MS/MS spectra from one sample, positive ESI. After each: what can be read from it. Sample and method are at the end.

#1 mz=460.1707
dominant (>50%): 136.076 [C8H10NO+]
major (15-50%): 72.081 [C4H10N+]	86.097 [C5H12N+]	233.092 [C12H13N2O3+]	251.102 [C12H15N2O4+]
minor (4-15%): 70.065 [C4H8N+]	131.117 [C6H15N2O+]	165.055 [C9H9O3+]	182.081 [C9H12NO3+]	242.151 [C11H20N3O3+]	279.098 [C13H15N2O5+]	297.108 [C13H17N2O6+]
trace (<4%): 119.049	201.124
Likely formula C22H25N3O8 ([M+H]+, ion C22H26N3O8+). Class: Polypeptides. Estimated probability 0.99. Retention time: 1.8 min.
Ranked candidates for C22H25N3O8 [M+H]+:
Tyr-Asp-Tyr, NC(Cc1ccc(O)cc1)C(=O)NC(CC(=O)O)C(=O)NC(Cc1ccc(O)cc1)C(=O)O (43%)
none of these (57%)

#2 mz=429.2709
dominant (>50%): 70.066 [C4H8N+]	203.103 [C8H15N2O4+]
major (15-50%): 72.081 [C4H10N+]	86.097 [C5H12N+]	229.155 [C11H21N2O3+]
minor (4-15%): 84.045 [C4H6NO+]	84.081 [C5H10N+]	136.076 [C8H10NO+]	199.181 [C11H23N2O+]	217.119 [C9H17N2O4+]
trace (<4%): 102.055	110.071	169.133	211.145
Likely formula C20H36N4O6 ([M+H]+, ion C20H37N4O6+). Class: Polypeptides. Estimated probability 0.97. Retention time: 1.9 min.

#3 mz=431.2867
dominant (>50%): 72.081 [C4H10N+]	86.097 [C5H12N+]	185.165 [C10H21N2O+]	213.160 [C11H21N2O2+]
major (15-50%): 219.134 [C9H19N2O4+]
minor (4-15%): 70.065 [C4H8N+]	84.081 [C5H10N+]	110.071 [C5H8N3+]	120.066 [C4H10NO3+]	141.102 [C7H13N2O+]	171.149 [C9H19N2O+]	199.144 [C10H19N2O2+]	201.123 [C9H17N2O3+]	312.229 [C16H30N3O3+]
Likely formula C20H38N4O6 ([M+H]+, ion C20H39N4O6+). Class: Polypeptides. Estimated probability 0.97. Retention time: 2.1 min.

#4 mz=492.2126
dominant (>50%): 86.097 [C5H12N+]
major (15-50%): 202.082 [C7H12N3O4+]	230.077 [C8H12N3O5+]	343.161
minor (4-15%): 70.066 [C4H8N+]	84.081 [C5H10N+]	87.056 [C3H7N2O+]	88.039 [C3H6NO2+]	110.071 [C5H8N3+]	150.059 [C5H12NO2S+]	184.072 [C7H10N3O3+]	185.056 [C7H9N2O4+]	201.124 [C9H17N2O3+]	263.142 [C11H23N2O3S+]
Likely formula C19H33N5O8S ([M+H]+, ion C19H34N5O8S+). Class: Polypeptides. Estimated probability 0.97. Retention time: 2.1 min.
Ranked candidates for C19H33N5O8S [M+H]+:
CCC(C)C(NC(=O)C(CC(=O)O)NC(=O)C(N)CC(N)=O)C(=O)NC(CCSC)C(=O)O (in silico) (8%)
CCC(C)C(NC(=O)C(CC(N)=O)NC(=O)C(N)CC(=O)O)C(=O)NC(CCSC)C(=O)O (in silico) (3%)
none of these (89%)

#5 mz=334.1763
dominant (>50%): 70.065 [C4H8N+]	187.108 [C8H15N2O3+]
major (15-50%): 86.097 [C5H12N+]	120.081 [C8H10N+]	129.102 [C6H13N2O+]	188.071 [C11H10NO2+]
minor (4-15%): 72.081 [C4H10N+]	84.081 [C5H10N+]	141.102 [C7H13N2O+]	157.098 [C7H13N2O2+]	173.129 [C8H17N2O2+]	174.132	217.134 [C13H17N2O+]	334.177 [C17H24N3O4+ (precursor)]
Likely formula C17H23N3O4 ([M+H]+, ion C17H24N3O4+). Estimated probability 0.95. Retention time: 2.1 min.
Ranked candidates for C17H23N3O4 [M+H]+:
Pro-Ala-Phe, CC(NC(=O)C1CCCN1)C(=O)NC(Cc1ccccc1)C(=O)O (45%)
Ala-Pro-Phe, CC(N)C(=O)N1CCCC1C(=O)NC(Cc1ccccc1)C(=O)O (11%)
Ala-Phe-Pro, CC(N)C(=O)NC(Cc1ccccc1)C(=O)N1CCCC1C(=O)O (3%)
none of these (41%)

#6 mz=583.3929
dominant (>50%): 70.065 [C4H8N+]	72.081 [C4H10N+]	583.393 [C27H51N8O6+ (precursor)]
major (15-50%): 86.097 [C5H12N+]	112.087 [C5H10N3+]	115.087 [C5H11N2O+]	171.150 [C9H19N2O+]	229.155 [C11H21N2O3+]	355.246
minor (4-15%): 110.071 [C5H8N3+]	157.109 [C6H13N4O+]	199.144 [C10H19N2O2+]	239.150	368.229 [C17H30N5O4+]
Likely formula C27H50N8O6 ([M+H]+, ion C27H51N8O6+). Estimated probability 0.97. Retention time: 2.2 min.

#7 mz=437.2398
dominant (>50%): 120.081 [C8H10N+]
major (15-50%): 72.081 [C4H10N+]	143.118 [C7H15N2O+]	267.134 [C13H19N2O4+]
minor (4-15%): 70.065 [C4H8N+]	84.081 [C5H10N+]	86.097 [C5H12N+]	121.084	129.102 [C6H13N2O+]	171.113 [C8H15N2O2+]	249.123 [C13H17N2O3+]	437.236 [C21H33N4O6+ (precursor)]
trace (<4%): 84.045	136.076
Likely formula C21H32N4O6 ([M+H]+, ion C21H33N4O6+). Class: Polypeptides. Estimated probability 0.93. Retention time: 2.3 min.
Ranked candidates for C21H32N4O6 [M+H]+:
CC(C)CC(NC(=O)CN)C(=O)NC(C(=O)NC(Cc1ccccc1)C(=O)O)C(C)O (in silico) (13%)
none of these (87%)

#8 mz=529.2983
dominant (>50%): 70.065 [C4H8N+]	167.082 [C8H11N2O2+]
major (15-50%): 72.081 [C4H10N+]	157.097 [C7H13N2O2+]	185.092 [C8H13N2O3+]	266.150 [C13H20N3O3+]	394.209 [C18H28N5O5+]	401.240 [C18H33N4O6+]
minor (4-15%): 159.113 [C7H15N2O2+]	187.108 [C8H15N2O3+]	217.155 [C10H21N2O3+]	284.160 [C13H22N3O4+]	295.140	412.220 [C18H30N5O6+]
Likely formula C23H40N6O8 ([M+H]+, ion C23H41N6O8+). Estimated probability 0.90. Retention time: 2.3 min.

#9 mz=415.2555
dominant (>50%): 70.065 [C4H8N+]	86.097 [C5H12N+]
major (15-50%): 157.097 [C7H13N2O2+]	185.092 [C8H13N2O3+]
minor (4-15%): 60.045 [C2H6NO+]	72.081 [C4H10N+]	84.081 [C5H10N+]	110.071 [C5H8N3+]	183.149 [C10H19N2O+]	194.082 [C10H12NO3+]	211.145 [C11H19N2O2+]	231.170 [C11H23N2O3+]	298.176 [C14H24N3O4+]	415.256 [C19H35N4O6+ (precursor)]
Likely formula C19H34N4O6 ([M+H]+, ion C19H35N4O6+). Class: Polypeptides. Estimated probability 0.94. Retention time: 2.3 min.
Ranked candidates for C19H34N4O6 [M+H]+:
CCC(C)C(NC(=O)C(CO)NC(=O)C1CCCN1)C(=O)NC(C(=O)O)C(C)C (in silico) (17%)
CC(C)CC(NC(=O)C(CO)NC(=O)C1CCCN1)C(=O)NC(C(=O)O)C(C)C (in silico) (3%)
none of these (80%)

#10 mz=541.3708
dominant (>50%): 70.065 [C4H8N+]	86.097 [C5H12N+]	244.166 [C11H22N3O3+]
major (15-50%): 84.081 [C5H10N+]	129.102 [C6H13N2O+]	147.113 [C6H15N2O2+]	157.134 [C8H17N2O+]	185.128 [C9H17N2O2+]	541.370 [C26H49N6O6+ (precursor)]
minor (4-15%): 72.081 [C4H10N+]	130.087 [C6H12NO2+]	226.156 [C11H20N3O2+]	279.092 [C20H11N2+]	357.249 [C17H33N4O4+]
Likely formula C26H48N6O6 ([M+H]+, ion C26H49N6O6+). Class: Polypeptides. Estimated probability 0.99. Retention time: 2.3 min.

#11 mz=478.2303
dominant (>50%): 70.065 [C4H8N+]	187.108 [C8H15N2O3+]
major (15-50%): 120.081 [C8H10N+]
minor (4-15%): 72.081 [C4H10N+]	84.081 [C5H10N+]	86.097 [C5H12N+]	110.072 [C5H8N3+]	173.092 [C7H13N2O3+]	175.119 [C6H15N4O2+]
trace (<4%): 74.060	84.045	101.071	136.076	188.111
Composition C22H32N5O7+; not identified further. Class: Polypeptides. Estimated probability 0.94. Retention time: 2.4 min.

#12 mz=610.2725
dominant (>50%): 120.081 [C8H10N+]
major (15-50%): 86.097 [C5H12N+]	201.123 [C9H17N2O3+]	249.123 [C13H17N2O3+]	277.118 [C14H17N2O4+]	392.146 [C18H22N3O7+]
minor (4-15%): 102.055 [C4H8NO2+]	121.084	186.091 [C12H12NO+]	229.119 [C10H17N2O4+]	477.235
trace (<4%): 227.067	245.077	393.148
Likely formula C27H39N5O11 ([M+H]+, ion C27H40N5O11+). Class: Polypeptides. Estimated probability 0.98. Retention time: 2.4 min.
Ranked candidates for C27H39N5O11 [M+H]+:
CCC(C)C(NC(=O)C(CC(=O)O)NC(=O)C(CCC(=O)O)NC(=O)C(N)Cc1ccccc1)C(=O)NC(CO)C(=O)O (in silico) (12%)
CC(C)CC(NC(=O)C(CC(=O)O)NC(=O)C(CCC(=O)O)NC(=O)C(N)Cc1ccccc1)C(=O)NC(CO)C(=O)O (in silico) (4%)
none of these (84%)

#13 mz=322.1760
dominant (>50%): 124.076 [C7H10NO+]
major (15-50%): 72.081 [C4H10N+]	120.081 [C8H10N+]	129.102 [C6H13N2O+]
minor (4-15%): 70.065 [C4H8N+]	84.081 [C5H10N+]	86.097 [C5H12N+]	157.097 [C7H13N2O2+]	166.086 [C9H12NO2+]
trace (<4%): 96.081	138.091	164.071	182.082	306.134
Likely formula C16H23N3O4 ([M+H]+, ion C16H24N3O4+). Estimated probability 0.97. Retention time: 2.5 min.
Ranked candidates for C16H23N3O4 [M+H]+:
Val-Gly-Phe, CC(C)C(N)C(=O)NCC(=O)NC(Cc1ccccc1)C(=O)O (48%)
none of these (52%)

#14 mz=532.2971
dominant (>50%): 72.081 [C4H10N+]	173.092 [C7H13N2O3+]	201.087 [C8H13N2O4+]
major (15-50%): 74.060 [C3H8NO+]	86.097 [C5H12N+]	102.055 [C4H8NO2+]	155.082 [C7H11N2O2+]	173.128 [C8H17N2O2+]	187.144 [C9H19N2O2+]	201.123 [C9H17N2O3+]	233.150 [C10H21N2O4+]	300.155 [C13H22N3O5+]
minor (4-15%): 132.102 [C6H14NO2+]	215.139 [C10H19N2O3+]
Likely formula C23H41N5O9 ([M+H]+, ion C23H42N5O9+). Class: Carboxylic acids and derivatives. Estimated probability 1.00. Retention time: 2.6 min.

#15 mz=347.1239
dominant (>50%): 347.124 [C17H19N2O6+ (precursor)]
major (15-50%): 86.097 [C5H12N+]	138.055 [C7H8NO2+]	143.118	187.144	226.087 [C14H12NO2+]	241.097 [C14H13N2O2+]	287.102 [C15H15N2O4+ (loss of C2H4O2)]	301.118 [C16H17N2O4+ (loss of CH2O2)]
minor (4-15%): 166.050 [C8H8NO3+]	182.081 [C9H12NO3+]	268.097 [C16H14NO3+ (loss of CH5NO3)]	269.093 [C15H13N2O3+ (loss of C2H6O3)]	273.123 [C15H17N2O3+ (loss of C2H2O3)]
Tentative composition C17H19N2O6+. Estimated probability 0.78. Retention time: 2.7 min.

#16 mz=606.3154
dominant (>50%): 70.065 [C4H8N+]	86.097 [C5H12N+]	215.139 [C10H19N2O3+]
major (15-50%): 72.081 [C4H10N+]	136.076 [C8H10NO+]	293.112
minor (4-15%): 84.045 [C4H6NO+]	101.071 [C4H9N2O+]	104.053	110.071 [C5H8N3+]	120.081 [C8H10N+]	129.102 [C6H13N2O+]	201.124 [C9H17N2O3+]	265.117
Composition C29H44N5O9+; not identified further. Class: Polypeptides. Estimated probability 0.98. Retention time: 2.9 min.

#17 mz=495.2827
dominant (>50%): 86.097 [C5H12N+]	173.129 [C8H17N2O2+]
major (15-50%): 70.066 [C4H8N+]	72.081 [C4H10N+]	136.076 [C8H10NO+]	201.124 [C9H17N2O3+]	295.165 [C15H23N2O4+]
minor (4-15%): 84.045 [C4H6NO+]	84.081 [C5H10N+]	87.055 [C3H7N2O+]	110.071 [C5H8N3+]	120.081 [C8H10N+]	129.103 [C6H13N2O+]	182.081 [C9H12NO3+]
Likely formula C24H38N4O7 ([M+H]+, ion C24H39N4O7+). Class: Polypeptides. Estimated probability 0.98. Retention time: 2.9 min.
Ranked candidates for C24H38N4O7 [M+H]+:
CCC(C)C(NC(=O)C(N)CO)C(=O)NC(C(=O)NC(Cc1ccc(O)cc1)C(=O)O)C(C)CC (in silico) (6%)
CCC(C)C(NC(=O)C(N)CO)C(=O)NC(CC(C)C)C(=O)NC(Cc1ccc(O)cc1)C(=O)O (in silico) (4%)
none of these (90%)

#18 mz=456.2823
dominant (>50%): 70.065 [C4H8N+]	229.155 [C11H21N2O3+]
major (15-50%): 86.097 [C5H12N+]	200.140 [C9H18N3O2+]
minor (4-15%): 72.081 [C4H10N+]	84.081 [C5H10N+]	110.071 [C5H8N3+]	120.081 [C8H10N+]	136.076 [C8H10NO+]	155.118 [C8H15N2O+]	183.113 [C9H15N2O2+]	228.134 [C10H18N3O3+]	230.158
trace (<4%): 129.102
Composition C21H38N5O6+; not identified further. Class: Polypeptides. Estimated probability 0.99. Retention time: 3.0 min.

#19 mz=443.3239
dominant (>50%): 86.097 [C5H12N+]	136.076 [C8H10NO+]
major (15-50%): 70.065 [C4H8N+]	72.081 [C4H10N+]	120.081 [C8H10N+]	185.165 [C10H21N2O+]	213.160 [C11H21N2O2+]	231.171 [C11H23N2O3+]	249.160
minor (4-15%): 137.079	171.149 [C9H19N2O+]	199.144 [C10H19N2O2+]	249.124	250.163
Likely formula C22H42N4O5 ([M+H]+, ion C22H43N4O5+). Estimated probability 0.98. Retention time: 3.2 min.

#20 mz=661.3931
dominant (>50%): 70.065 [C4H8N+]	86.097 [C5H12N+]	120.081 [C8H10N+]	215.139 [C10H19N2O3+]
major (15-50%): 72.081 [C4H10N+]	157.097 [C7H13N2O2+]	187.108 [C8H15N2O3+]	233.165 [C14H21N2O+]	261.160 [C15H21N2O2+]	302.171 [C13H24N3O5+]
minor (4-15%): 84.081 [C5H10N+]	110.071 [C5H8N3+]	136.076 [C8H10NO+]	185.092 [C8H13N2O3+]
Likely formula C33H52N6O8 ([M+H]+, ion C33H53N6O8+). Class: Polypeptides. Estimated probability 0.98. Retention time: 3.4 min.
Ranked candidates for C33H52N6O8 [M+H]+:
CC(C)CC(NC(=O)C(N)Cc1ccccc1)C(=O)NC(C(=O)NC(CO)C(=O)N1CCCC1C(=O)NC(C(=O)O)C(C)C)C(C)C (in silico) (14%)
none of these (86%)

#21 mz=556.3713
dominant (>50%): 70.065 [C4H8N+]	86.097 [C5H12N+]
major (15-50%): 72.081 [C4H10N+]	84.081 [C5H10N+]	120.081 [C8H10N+]	183.149 [C10H19N2O+]	211.144 [C11H19N2O2+]	272.161 [C12H22N3O4+]
minor (4-15%): 110.071 [C5H8N3+]	129.102 [C6H13N2O+]	130.050 [C5H8NO3+]	136.076 [C8H10NO+]	215.139 [C10H19N2O3+]	229.154 [C11H21N2O3+]
Likely formula C27H49N5O7 ([M+H]+, ion C27H50N5O7+). Class: Polypeptides. Estimated probability 0.96. Retention time: 3.4 min.

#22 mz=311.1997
dominant (>50%): 145.101 [C11H13+]	265.195 [C20H25+ (loss of CH2O2)]	311.200 [C21H27O2+ (precursor)]
major (15-50%): 105.070 [C8H9+]	117.070 [C9H9+]	119.086 [C9H11+]	131.086 [C10H11+]	143.086 [C11H11+]	157.101 [C12H13+]	159.117 [C12H15+]	169.101 [C13H13+]	171.117 [C13H15+]	251.179 [C19H23+ (loss of C2H4O2)]	293.189 [C21H25O+ (loss of H2O)]
Tentative composition C21H27O2+. Estimated probability 0.70. Retention time: 3.5 min.

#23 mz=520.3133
dominant (>50%): 86.097 [C5H12N+]
major (15-50%): 120.081 [C8H10N+]	230.129 [C13H16N3O+]	231.113 [C13H15N2O2+]	248.140 [C13H18N3O2+]
minor (4-15%): 83.060 [C4H7N2+]	186.091 [C12H12NO+]	245.186 [C12H25N2O3+]	258.124 [C14H16N3O2+]	276.134 [C14H18N3O3+]	371.209	372.191 [C20H26N3O4+]	389.219 [C20H29N4O4+]	502.302 [C26H40N5O5+ (loss of H2O)]
Likely formula C26H41N5O6 ([M+H]+, ion C26H42N5O6+). Class: Polypeptides. Estimated probability 1.00. Retention time: 3.5 min.

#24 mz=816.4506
dominant (>50%): 70.066 [C4H8N+]	229.155 [C11H21N2O3+]
major (15-50%): 136.076 [C8H10NO+]	169.134 [C9H17N2O+]	197.129 [C10H17N2O2+]	293.113 [C14H17N2O5+]
minor (4-15%): 72.081 [C4H10N+]	86.097 [C5H12N+]	230.158	265.118 [C13H17N2O4+]	392.180	425.277	489.235
trace (<4%): 233.128
Likely formula C40H61N7O11 ([M+H]+, ion C40H62N7O11+). Class: Carboxylic acids and derivatives. Estimated probability 0.91. Retention time: 3.5 min.

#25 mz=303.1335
dominant (>50%): 180.102 [C10H14NO2+]
major (15-50%): 124.076 [C7H10NO+]	256.097 [C15H14NO3+ (loss of CH5NO)]	257.128 [C15H17N2O2+ (loss of CH2O2)]	285.123 [C16H17N2O3+ (loss of H2O)]
minor (4-15%): 148.076 [C9H10NO+]	149.080	229.134 [C14H17N2O+ (loss of C2H2O3)]	242.102	243.113 [C14H15N2O2+ (loss of C2H4O2)]	256.117	257.100	303.134 [C16H19N2O4+ (precursor)]
trace (<4%): 286.126
Likely formula C16H18N2O4 ([M+H]+, ion C16H19N2O4+). Estimated probability 0.88. Retention time: 3.6 min.
Ranked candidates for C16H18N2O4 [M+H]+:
C=CC1=C(C)C(=CC2=C(C)C(CCC(=O)O)C(=O)N2)NC1=O (17%)
none of these (83%)

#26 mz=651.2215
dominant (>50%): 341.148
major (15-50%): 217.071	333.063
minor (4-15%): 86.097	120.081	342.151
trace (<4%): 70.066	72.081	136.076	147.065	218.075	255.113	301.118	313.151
No annotation. Retention time: 3.6 min.

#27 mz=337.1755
dominant (>50%): 164.071 [C9H10NO2+]	168.102 [C9H14NO2+]	182.081 [C9H12NO3+]
major (15-50%): 108.081 [C7H10N+]	124.076 [C7H10NO+]	136.076 [C8H10NO+]	150.091 [C9H12NO+]
minor (4-15%): 83.086 [C6H11+]	86.097 [C5H12N+]	95.086 [C7H11+]	126.092 [C7H12NO+]	211.116	275.177 [C16H23N2O2+ (loss of CH2O3)]	300.203
Composition C17H25N2O5+; not identified further. Another ion of the same compound would help confirm this. Estimated probability 0.90. Retention time: 3.6 min.

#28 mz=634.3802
dominant (>50%): 86.097 [C5H12N+]	120.081 [C8H10N+]	243.134 [C11H19N2O4+]
major (15-50%): 215.139 [C10H19N2O3+]	233.165 [C14H21N2O+]	390.204
minor (4-15%): 70.066 [C4H8N+]	72.081 [C4H10N+]	136.076 [C8H10NO+]	245.186 [C12H25N2O3+]	249.124 [C13H17N2O3+]	261.160 [C15H21N2O2+]	536.236
trace (<4%): 148.005
Likely formula C32H51N5O8 ([M+H]+, ion C32H52N5O8+). Estimated probability 0.96. Retention time: 4.0 min.

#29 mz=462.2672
dominant (>50%): 126.022 [C2H8NO3S+]	337.253 [C24H33O+]	462.267 [C26H40NO4S+ (precursor)]
major (15-50%): 81.070 [C6H9+]	105.070 [C8H9+]	107.086 [C8H11+]	119.086 [C9H11+]	147.117 [C11H15+]	159.117 [C12H15+]	185.132 [C14H17+]	209.133 [C16H17+]	213.163 [C16H21+]	227.144	319.242 [C24H31+]
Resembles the [M+H-2H2O]+ spectrum of Taurocholic acid (CC(CCC(=O)NCCS(=O)(=O)O)C1CCC2C3C(O)CC4CC(O)CCC4(C)C3CC(O)C12C, m/z 480.2778); the precursor differs by -H2O. 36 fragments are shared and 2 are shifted. Ion formula C26H40NO4S+. The formula is firmer than the structure. Retention time: 4.0 min.

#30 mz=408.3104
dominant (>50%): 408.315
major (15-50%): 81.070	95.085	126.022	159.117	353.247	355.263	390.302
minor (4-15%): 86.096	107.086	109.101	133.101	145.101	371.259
Not annotated. Retention time: 4.0 min.
